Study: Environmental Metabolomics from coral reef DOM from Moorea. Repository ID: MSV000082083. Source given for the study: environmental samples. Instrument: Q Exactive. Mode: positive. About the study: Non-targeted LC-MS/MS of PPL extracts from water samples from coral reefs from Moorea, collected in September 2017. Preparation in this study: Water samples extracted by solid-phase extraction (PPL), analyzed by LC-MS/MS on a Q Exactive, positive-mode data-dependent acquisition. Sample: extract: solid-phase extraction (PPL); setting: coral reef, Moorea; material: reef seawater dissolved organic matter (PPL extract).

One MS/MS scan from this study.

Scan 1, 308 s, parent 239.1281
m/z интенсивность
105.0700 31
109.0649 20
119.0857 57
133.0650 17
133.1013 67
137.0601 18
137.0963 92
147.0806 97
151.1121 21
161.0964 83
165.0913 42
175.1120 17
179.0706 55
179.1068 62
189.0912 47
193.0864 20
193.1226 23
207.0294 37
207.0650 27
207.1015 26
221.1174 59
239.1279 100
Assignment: The ion is C13H19O4+. Estimated probability 1.00.
Peaks: 105.0700 C8H9+ loss of C5H10O4; 109.0649 C7H9O+ loss of C6H10O3; 119.0857 C9H11+ loss of C4H8O4; 133.0650 C9H9O+ loss of C4H10O3; 133.1013 C10H13+ loss of C3H6O4; 137.0601 C8H9O2+ loss of C5H10O2; 137.0963 C9H13O+ loss of C4H6O3; 147.0806 C10H11O+ loss of C3H8O3; 151.1121 C10H15O+ loss of C3H4O3; 161.0964 C11H13O+ loss of C2H6O3; 165.0913 C10H13O2+ loss of C3H6O2; 175.1120 C12H15O+ loss of CH2O2 + H2O; 179.0706 C10H11O3+ loss of C3H8O; 179.1068 C11H15O2+ loss of C2H4O2; 189.0912 C12H13O2+ loss of CH6O2; 193.0864 C11H13O3+ loss of C2H6O; 193.1226 C12H17O2+ loss of CH2O2; 207.1015 C12H15O3+ loss of CH4O; 221.1174 C13H17O3+ loss of H2O; 239.1279 C13H19O4+ precursor
